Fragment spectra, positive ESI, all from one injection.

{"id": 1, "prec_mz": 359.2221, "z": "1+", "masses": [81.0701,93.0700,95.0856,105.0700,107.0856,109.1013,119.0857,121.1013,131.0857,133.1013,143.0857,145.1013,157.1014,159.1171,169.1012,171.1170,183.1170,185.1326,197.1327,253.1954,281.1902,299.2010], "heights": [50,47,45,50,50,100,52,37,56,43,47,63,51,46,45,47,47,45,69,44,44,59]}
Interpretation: Composition C22H31O4+; not identified further. RT 9.4 min.
Fragment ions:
  299.2010: C20H27O2+ loss of C2H4O2
  281.1902: C20H25O+ loss of C2H6O3
  253.1954: C19H25+
  197.1327: C15H17+
  185.1326: C14H17+
  183.1170: C14H15+
  171.1170: C13H15+
  169.1012: C13H13+
  159.1171: C12H15+
  157.1014: C12H13+
  143.0857: C11H11+
  131.0857: C10H11+
  119.0857: C9H11+
  109.1013: C8H13+
  107.0856: C8H11+
  105.0700: C8H9+
  95.0856: C7H11+
  93.0700: C7H9+
  81.0701: C6H9+

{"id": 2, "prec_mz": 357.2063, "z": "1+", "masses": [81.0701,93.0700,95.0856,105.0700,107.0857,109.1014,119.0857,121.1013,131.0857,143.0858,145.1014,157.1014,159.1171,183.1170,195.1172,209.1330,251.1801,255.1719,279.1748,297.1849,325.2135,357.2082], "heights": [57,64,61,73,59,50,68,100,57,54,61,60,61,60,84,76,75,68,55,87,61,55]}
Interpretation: Level 3: related to the [M+H-H2O]+ ion of Iloprost, CC#CCC(C)C(O)C=CC1C(O)CC2CC(=CCCCC(=O)O)CC21, with +O -H2 (+13.9793 Da). Ion formula C22H29O4+. The link is tentative. RT 9.4 min.
Fragment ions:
  357.2082: precursor
  209.1330: C16H17+
  195.1172: C15H15+
  183.1170: C14H15+
  159.1171: C12H15+
  157.1014: C12H13+
  143.0858: C11H11+
  131.0857: C10H11+
  119.0857: C9H11+
  109.1014: C8H13+
  107.0857: C8H11+
  105.0700: C8H9+
  95.0856: C7H11+
  93.0700: C7H9+
  81.0701: C6H9+

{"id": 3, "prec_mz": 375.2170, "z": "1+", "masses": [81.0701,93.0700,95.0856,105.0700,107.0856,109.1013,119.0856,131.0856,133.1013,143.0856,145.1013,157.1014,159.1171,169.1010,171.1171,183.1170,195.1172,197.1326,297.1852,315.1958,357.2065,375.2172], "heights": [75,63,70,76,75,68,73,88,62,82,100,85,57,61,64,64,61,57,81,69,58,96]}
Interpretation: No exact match. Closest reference: NX2 toxin, CC(=O)OC1CC2(C)C3(CO3)C1OC1C=C(C)CC(O)C12CO ([M+H-H2O]+ 307.1540), shifted by +68.0626 (+C5H8). That gives C22H31O5+. Treat the relationship as a lead only. RT 9.4 min.
Fragment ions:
  375.2172: precursor
  315.1958: C20H27O3+ loss of C2H4O2
  297.1852: C20H25O2+ loss of C2H6O3
  197.1326: C15H17+
  183.1170: C14H15+
  171.1171: C13H15+
  169.1010: C13H13+
  159.1171: C12H15+
  157.1014: C12H13+
  143.0856: C11H11+
  131.0856: C10H11+
  119.0856: C9H11+
  105.0700: C8H9+
  93.0700: C7H9+
  81.0701: C6H9+

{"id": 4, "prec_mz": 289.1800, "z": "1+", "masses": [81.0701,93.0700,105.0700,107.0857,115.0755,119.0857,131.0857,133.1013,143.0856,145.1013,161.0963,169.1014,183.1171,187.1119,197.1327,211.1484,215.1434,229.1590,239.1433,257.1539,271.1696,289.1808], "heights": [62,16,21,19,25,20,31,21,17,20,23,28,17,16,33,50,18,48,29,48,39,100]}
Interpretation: Composition C18H25O3+; not identified further. RT 9.5 min.
Fragment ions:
  289.1808: precursor
  271.1696: C18H23O2+ loss of H2O
  257.1539: C17H21O2+ loss of CH4O
  239.1433: C17H19O+ loss of CH6O2
  229.1590: C16H21O+ loss of C2H4O2
  215.1434: C15H19O+ loss of C3H6O2
  211.1484: C16H19+ loss of C2H6O3
  197.1327: C15H17+ loss of C3H8O3
  187.1119: C13H15O+
  183.1171: C14H15+
  169.1014: C13H13+
  161.0963: C11H13O+
  143.0856: C11H11+
  131.0857: C10H11+
  119.0857: C9H11+
  115.0755: C6H11O2+
  107.0857: C8H11+
  105.0700: C8H9+
  93.0700: C7H9+
  81.0701: C6H9+

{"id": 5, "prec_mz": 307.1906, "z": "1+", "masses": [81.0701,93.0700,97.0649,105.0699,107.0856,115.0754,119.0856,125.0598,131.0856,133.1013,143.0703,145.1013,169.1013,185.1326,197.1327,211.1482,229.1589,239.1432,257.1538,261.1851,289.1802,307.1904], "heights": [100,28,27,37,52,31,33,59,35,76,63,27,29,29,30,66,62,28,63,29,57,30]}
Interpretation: Composition C18H27O4+; not identified further. RT 9.5 min.
Fragment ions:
  307.1904: precursor
  289.1802: C18H25O3+ loss of H2O
  261.1851: C17H25O2+ loss of CH2O2
  257.1538: C17H21O2+ loss of CH6O2
  239.1432: C17H19O+ loss of CH8O3
  229.1589: C16H21O+ loss of C2H6O3
  211.1482: C16H19+ loss of C2H8O4
  197.1327: C15H17+
  185.1326: C14H17+
  143.0703: C7H11O3+
  131.0856: C10H11+
  125.0598: C7H9O2+
  119.0856: C9H11+
  115.0754: C6H11O2+
  107.0856: C8H11+
  105.0699: C8H9+
  97.0649: C6H9O+
  93.0700: C7H9+
  81.0701: C6H9+

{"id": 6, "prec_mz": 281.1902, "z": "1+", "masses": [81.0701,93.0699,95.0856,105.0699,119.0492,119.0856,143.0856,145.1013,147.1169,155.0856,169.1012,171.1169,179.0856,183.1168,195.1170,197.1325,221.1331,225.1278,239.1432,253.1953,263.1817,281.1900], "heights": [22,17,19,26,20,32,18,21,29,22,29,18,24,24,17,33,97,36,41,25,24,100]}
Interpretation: Composition C20H25O+; not identified further. RT 9.5 min.
Fragment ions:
  281.1900: precursor
  253.1953: C19H25+ loss of CO
  239.1432: C17H19O+ loss of C3H6
  225.1278: C16H17O+ loss of C4H8
  221.1331: C17H17+ loss of C3H8O
  197.1325: C15H17+ loss of C5H8O
  195.1170: C15H15+ loss of C5H10O
  183.1168: C14H15+ loss of C6H10O
  179.0856: C14H11+
  171.1169: C13H15+
  169.1012: C13H13+
  155.0856: C12H11+
  147.1169: C11H15+
  143.0856: C11H11+
  119.0856: C9H11+
  119.0492: C8H7O+
  105.0699: C8H9+
  95.0856: C7H11+
  93.0699: C7H9+
  81.0701: C6H9+

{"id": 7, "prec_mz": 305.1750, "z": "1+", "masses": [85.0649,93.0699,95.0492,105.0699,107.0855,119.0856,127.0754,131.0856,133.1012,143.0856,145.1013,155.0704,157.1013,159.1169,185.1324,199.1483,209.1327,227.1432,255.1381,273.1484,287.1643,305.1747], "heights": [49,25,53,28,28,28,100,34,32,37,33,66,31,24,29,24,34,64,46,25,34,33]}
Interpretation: Composition C18H25O4+; not identified further. RT 9.5 min.
Fragment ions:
  305.1747: precursor
  287.1643: C18H23O3+ loss of H2O
  273.1484: C17H21O3+ loss of CH4O
  255.1381: C17H19O2+ loss of CH6O2
  227.1432: C16H19O+ loss of C2H6O3
  209.1327: C16H17+ loss of C2H8O4
  199.1483: C15H19+
  185.1324: C14H17+
  159.1169: C12H15+
  157.1013: C12H13+
  155.0704: C8H11O3+
  143.0856: C11H11+
  131.0856: C10H11+
  127.0754: C7H11O2+
  119.0856: C9H11+
  107.0855: C8H11+
  105.0699: C8H9+
  95.0492: C6H7O+
  93.0699: C7H9+
  85.0649: C5H9O+

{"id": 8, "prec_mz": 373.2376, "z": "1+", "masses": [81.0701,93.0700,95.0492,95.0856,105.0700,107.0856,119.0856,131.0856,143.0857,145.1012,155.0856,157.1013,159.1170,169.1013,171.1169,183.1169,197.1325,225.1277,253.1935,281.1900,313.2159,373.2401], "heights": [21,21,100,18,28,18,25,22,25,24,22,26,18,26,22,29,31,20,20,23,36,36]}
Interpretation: Composition C23H33O4+; not identified further. RT 9.5 min.
Fragment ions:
  373.2401: precursor
  313.2159: C21H29O2+ loss of C2H4O2
  281.1900: C20H25O+ loss of C3H8O3
  225.1277: C16H17O+
  197.1325: C15H17+
  183.1169: C14H15+
  171.1169: C13H15+
  169.1013: C13H13+
  159.1170: C12H15+
  157.1013: C12H13+
  155.0856: C12H11+
  143.0857: C11H11+
  131.0856: C10H11+
  119.0856: C9H11+
  107.0856: C8H11+
  105.0700: C8H9+
  95.0856: C7H11+
  95.0492: C6H7O+
  93.0700: C7H9+
  81.0701: C6H9+

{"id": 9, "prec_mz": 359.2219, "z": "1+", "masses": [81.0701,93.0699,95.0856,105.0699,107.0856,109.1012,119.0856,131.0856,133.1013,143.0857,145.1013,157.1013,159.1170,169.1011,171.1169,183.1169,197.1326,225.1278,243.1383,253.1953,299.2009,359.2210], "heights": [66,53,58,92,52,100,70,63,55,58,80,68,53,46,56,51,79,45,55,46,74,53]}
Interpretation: Composition C22H31O4+; not identified further. RT 9.5 min.
Fragment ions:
  359.2210: precursor
  299.2009: C20H27O2+ loss of C2H4O2
  253.1953: C19H25+
  243.1383: C16H19O2+
  225.1278: C16H17O+
  197.1326: C15H17+
  183.1169: C14H15+
  171.1169: C13H15+
  169.1011: C13H13+
  159.1170: C12H15+
  157.1013: C12H13+
  143.0857: C11H11+
  131.0856: C10H11+
  119.0856: C9H11+
  109.1012: C8H13+
  107.0856: C8H11+
  105.0699: C8H9+
  95.0856: C7H11+
  93.0699: C7H9+
  81.0701: C6H9+

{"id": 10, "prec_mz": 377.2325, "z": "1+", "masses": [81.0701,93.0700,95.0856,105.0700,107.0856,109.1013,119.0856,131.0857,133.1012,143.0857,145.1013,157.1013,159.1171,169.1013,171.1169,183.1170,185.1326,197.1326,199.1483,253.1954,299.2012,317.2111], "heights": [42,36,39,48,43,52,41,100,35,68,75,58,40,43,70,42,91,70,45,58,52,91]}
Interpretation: Likely formula C22H32O5 ([M+H]+, ion C22H33O5+). RT 9.6 min.
Fragment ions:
  317.2111: C20H29O3+ loss of C2H4O2
  299.2012: C20H27O2+ loss of C2H6O3
  253.1954: C19H25+
  199.1483: C15H19+
  197.1326: C15H17+
  185.1326: C14H17+
  183.1170: C14H15+
  171.1169: C13H15+
  169.1013: C13H13+
  159.1171: C12H15+
  157.1013: C12H13+
  143.0857: C11H11+
  131.0857: C10H11+
  119.0856: C9H11+
  109.1013: C8H13+
  107.0856: C8H11+
  105.0700: C8H9+
  95.0856: C7H11+
  93.0700: C7H9+
  81.0701: C6H9+

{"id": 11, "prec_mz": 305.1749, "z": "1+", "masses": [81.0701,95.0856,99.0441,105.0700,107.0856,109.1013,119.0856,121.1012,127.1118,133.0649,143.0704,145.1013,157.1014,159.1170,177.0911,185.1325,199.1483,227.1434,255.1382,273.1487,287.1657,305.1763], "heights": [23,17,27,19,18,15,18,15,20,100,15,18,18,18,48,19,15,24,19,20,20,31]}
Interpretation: Composition C18H25O4+; not identified further. RT 9.6 min.
Fragment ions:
  305.1763: precursor
  273.1487: C17H21O3+ loss of CH4O
  255.1382: C17H19O2+ loss of CH6O2
  227.1434: C16H19O+ loss of C2H6O3
  199.1483: C15H19+
  185.1325: C14H17+
  177.0911: C11H13O2+
  159.1170: C12H15+
  157.1014: C12H13+
  143.0704: C7H11O3+
  133.0649: C9H9O+
  127.1118: C8H15O+
  119.0856: C9H11+
  109.1013: C8H13+
  107.0856: C8H11+
  105.0700: C8H9+
  99.0441: C5H7O2+
  95.0856: C7H11+
  81.0701: C6H9+

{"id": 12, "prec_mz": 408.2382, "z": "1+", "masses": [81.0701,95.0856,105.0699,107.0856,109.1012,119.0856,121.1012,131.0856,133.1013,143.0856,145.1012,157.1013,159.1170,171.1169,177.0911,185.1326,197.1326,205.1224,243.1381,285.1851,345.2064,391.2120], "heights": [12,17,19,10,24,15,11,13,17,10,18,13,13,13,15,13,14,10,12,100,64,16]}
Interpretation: Likely formula C22H30O6 ([M+NH4]+, ion C22H34NO6+). RT 9.6 min.
Fragment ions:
  391.2120: C22H31O6+ loss of NH3
  345.2064: C21H29O4+ loss of CH5NO2
  285.1851: C19H25O2+
  243.1381: C16H19O2+
  205.1224: C13H17O2+
  197.1326: C15H17+
  185.1326: C14H17+
  177.0911: C11H13O2+
  171.1169: C13H15+
  159.1170: C12H15+
  157.1013: C12H13+
  143.0856: C11H11+
  131.0856: C10H11+
  119.0856: C9H11+
  109.1012: C8H13+
  107.0856: C8H11+
  105.0699: C8H9+
  95.0856: C7H11+
  81.0701: C6H9+

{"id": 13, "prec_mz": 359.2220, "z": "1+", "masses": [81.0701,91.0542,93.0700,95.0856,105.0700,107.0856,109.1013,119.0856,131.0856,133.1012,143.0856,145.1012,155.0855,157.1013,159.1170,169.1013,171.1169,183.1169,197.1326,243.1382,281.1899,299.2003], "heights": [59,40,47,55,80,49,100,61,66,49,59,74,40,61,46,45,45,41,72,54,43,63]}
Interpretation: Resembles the [M+H-H2O]+ spectrum of 7-hydroxy-1,4a-dimethyl-9-oxo-7-propan-2-yl-2,3,4,4b,5,6,10,10a-octahydrophenanthrene-1-carboxylic acid (CC(C)C1(O)C=C2C(=O)CC3C(C)(C(=O)O)CCCC3(C)C2CC1, m/z 317.2111); the precursor differs by +C2H2O. Ion formula C22H31O4+. Most simply an acetyl group added, position undetermined. Treat the relationship as a lead only. RT 9.6 min.
Fragment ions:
  299.2003: C20H27O2+ loss of C2H4O2
  243.1382: C16H19O2+
  197.1326: C15H17+
  183.1169: C14H15+
  171.1169: C13H15+
  169.1013: C13H13+
  159.1170: C12H15+
  157.1013: C12H13+
  155.0855: C12H11+
  143.0856: C11H11+
  131.0856: C10H11+
  119.0856: C9H11+
  109.1013: C8H13+
  107.0856: C8H11+
  105.0700: C8H9+
  95.0856: C7H11+
  93.0700: C7H9+
  91.0542: C7H7+
  81.0701: C6H9+

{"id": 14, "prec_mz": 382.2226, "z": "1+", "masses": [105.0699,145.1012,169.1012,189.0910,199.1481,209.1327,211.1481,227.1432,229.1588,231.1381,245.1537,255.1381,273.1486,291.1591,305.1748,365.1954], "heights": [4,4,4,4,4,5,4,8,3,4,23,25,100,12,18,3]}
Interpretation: Likely formula C20H28O6 ([M+NH4]+, ion C20H32NO6+). RT 9.6 min.
Fragment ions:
  305.1748: C18H25O4+ loss of C2H7NO2
  291.1591: C17H23O4+ loss of C3H9NO2
  273.1486: C17H21O3+
  255.1381: C17H19O2+
  245.1537: C16H21O2+
  209.1327: C16H17+
  189.0910: C12H13O2+

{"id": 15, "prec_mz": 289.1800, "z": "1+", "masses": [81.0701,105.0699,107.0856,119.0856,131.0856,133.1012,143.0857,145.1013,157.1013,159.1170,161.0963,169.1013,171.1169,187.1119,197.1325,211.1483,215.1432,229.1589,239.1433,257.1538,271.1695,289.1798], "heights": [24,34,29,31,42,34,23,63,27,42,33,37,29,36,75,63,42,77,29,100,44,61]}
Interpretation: Composition C18H25O3+; not identified further. RT 9.7 min.
Fragment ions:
  289.1798: precursor
  271.1695: C18H23O2+ loss of H2O
  257.1538: C17H21O2+ loss of CH4O
  239.1433: C17H19O+ loss of CH6O2
  229.1589: C16H21O+ loss of C2H4O2
  215.1432: C15H19O+ loss of C3H6O2
  211.1483: C16H19+ loss of C2H6O3
  197.1325: C15H17+ loss of C3H8O3
  187.1119: C13H15O+
  171.1169: C13H15+
  169.1013: C13H13+
  161.0963: C11H13O+
  159.1170: C12H15+
  157.1013: C12H13+
  143.0857: C11H11+
  131.0856: C10H11+
  119.0856: C9H11+
  107.0856: C8H11+
  105.0699: C8H9+
  81.0701: C6H9+

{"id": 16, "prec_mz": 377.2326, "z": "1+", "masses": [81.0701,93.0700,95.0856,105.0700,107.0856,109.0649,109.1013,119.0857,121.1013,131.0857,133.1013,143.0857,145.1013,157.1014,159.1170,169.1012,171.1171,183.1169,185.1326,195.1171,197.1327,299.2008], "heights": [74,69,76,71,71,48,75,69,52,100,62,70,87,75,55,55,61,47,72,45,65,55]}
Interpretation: Likely formula C22H32O5 ([M+H]+, ion C22H33O5+). RT 9.7 min.
Fragment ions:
  299.2008: C20H27O2+ loss of C2H6O3
  197.1327: C15H17+
  195.1171: C15H15+
  185.1326: C14H17+
  183.1169: C14H15+
  171.1171: C13H15+
  169.1012: C13H13+
  159.1170: C12H15+
  157.1014: C12H13+
  143.0857: C11H11+
  131.0857: C10H11+
  119.0857: C9H11+
  109.1013: C8H13+
  109.0649: C7H9O+
  107.0856: C8H11+
  105.0700: C8H9+
  95.0856: C7H11+
  93.0700: C7H9+
  81.0701: C6H9+

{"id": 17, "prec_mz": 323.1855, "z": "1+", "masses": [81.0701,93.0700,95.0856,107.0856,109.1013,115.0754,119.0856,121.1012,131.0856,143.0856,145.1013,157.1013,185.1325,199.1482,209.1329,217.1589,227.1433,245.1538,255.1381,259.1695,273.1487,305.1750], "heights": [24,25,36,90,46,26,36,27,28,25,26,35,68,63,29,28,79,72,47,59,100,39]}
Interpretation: Likely formula C18H26O5 ([M+H]+, ion C18H27O5+). RT 9.7 min.
Fragment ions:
  305.1750: C18H25O4+ loss of H2O
  273.1487: C17H21O3+ loss of CH6O2
  259.1695: C17H23O2+ loss of CH2O2 + H2O
  255.1381: C17H19O2+ loss of CH8O3
  245.1538: C16H21O2+ loss of C2H6O3
  227.1433: C16H19O+ loss of C2H8O4
  217.1589: C15H21O+
  209.1329: C16H17+
  199.1482: C15H19+
  185.1325: C14H17+
  157.1013: C12H13+
  143.0856: C11H11+
  131.0856: C10H11+
  119.0856: C9H11+
  115.0754: C6H11O2+
  109.1013: C8H13+
  107.0856: C8H11+
  95.0856: C7H11+
  93.0700: C7H9+
  81.0701: C6H9+

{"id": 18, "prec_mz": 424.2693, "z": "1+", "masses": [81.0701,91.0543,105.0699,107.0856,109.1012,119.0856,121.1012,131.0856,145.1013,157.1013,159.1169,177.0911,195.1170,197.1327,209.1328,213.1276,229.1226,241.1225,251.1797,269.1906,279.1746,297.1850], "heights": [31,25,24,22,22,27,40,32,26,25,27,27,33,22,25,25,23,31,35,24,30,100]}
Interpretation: Likely formula C23H34O6 ([M+NH4]+, ion C23H38NO6+). RT 9.7 min.
Fragment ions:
  297.1850: C20H25O2+
  279.1746: C20H23O+
  229.1226: C15H17O2+
  213.1276: C15H17O+
  209.1328: C16H17+
  197.1327: C15H17+
  195.1170: C15H15+
  177.0911: C11H13O2+
  159.1169: C12H15+
  157.1013: C12H13+
  131.0856: C10H11+
  119.0856: C9H11+
  109.1012: C8H13+
  107.0856: C8H11+
  105.0699: C8H9+
  91.0543: C7H7+
  81.0701: C6H9+

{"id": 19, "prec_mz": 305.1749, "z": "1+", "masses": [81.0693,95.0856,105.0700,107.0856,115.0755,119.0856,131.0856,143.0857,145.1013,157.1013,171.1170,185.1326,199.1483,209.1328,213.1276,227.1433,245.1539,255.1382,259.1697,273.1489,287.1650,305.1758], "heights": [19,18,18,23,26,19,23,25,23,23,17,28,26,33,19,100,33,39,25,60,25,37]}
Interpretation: Composition C18H25O4+; not identified further. RT 9.7 min.
Fragment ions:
  305.1758: precursor
  287.1650: C18H23O3+ loss of H2O
  273.1489: C17H21O3+ loss of CH4O
  259.1697: C17H23O2+ loss of CH2O2
  255.1382: C17H19O2+ loss of CH6O2
  245.1539: C16H21O2+ loss of C2H4O2
  227.1433: C16H19O+ loss of C2H6O3
  213.1276: C15H17O+ loss of C3H8O3
  209.1328: C16H17+ loss of C2H8O4
  199.1483: C15H19+
  185.1326: C14H17+
  171.1170: C13H15+
  157.1013: C12H13+
  143.0857: C11H11+
  131.0856: C10H11+
  119.0856: C9H11+
  115.0755: C6H11O2+
  107.0856: C8H11+
  105.0700: C8H9+
  95.0856: C7H11+
  81.0693: C6H9+

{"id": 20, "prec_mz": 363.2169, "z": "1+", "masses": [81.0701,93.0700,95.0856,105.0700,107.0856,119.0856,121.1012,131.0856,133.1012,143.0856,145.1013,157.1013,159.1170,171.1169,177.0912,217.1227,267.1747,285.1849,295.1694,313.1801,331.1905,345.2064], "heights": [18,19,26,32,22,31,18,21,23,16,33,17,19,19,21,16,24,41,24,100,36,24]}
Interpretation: Likely formula C21H30O5 ([M+H]+, ion C21H31O5+). RT 9.7 min.
Fragment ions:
  345.2064: C21H29O4+ loss of H2O
  331.1905: C20H27O4+ loss of CH4O
  313.1801: C20H25O3+ loss of CH6O2
  295.1694: C20H23O2+ loss of CH8O3
  285.1849: C19H25O2+ loss of C2H6O3
  267.1747: C19H23O+ loss of C2H8O4
  217.1227: C14H17O2+
  177.0912: C11H13O2+
  171.1169: C13H15+
  159.1170: C12H15+
  157.1013: C12H13+
  143.0856: C11H11+
  131.0856: C10H11+
  119.0856: C9H11+
  107.0856: C8H11+
  105.0700: C8H9+
  95.0856: C7H11+
  93.0700: C7H9+
  81.0701: C6H9+

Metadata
Source given for the study: environmental samples
Mass spectrometer: Q Exactive
Study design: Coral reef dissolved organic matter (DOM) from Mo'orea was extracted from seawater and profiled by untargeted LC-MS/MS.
Material: seawater DOM (PPL extract)
Setting: coral reef, Mo'orea
Method: Q Exactive LC-MS/MS, PPL extract
Project: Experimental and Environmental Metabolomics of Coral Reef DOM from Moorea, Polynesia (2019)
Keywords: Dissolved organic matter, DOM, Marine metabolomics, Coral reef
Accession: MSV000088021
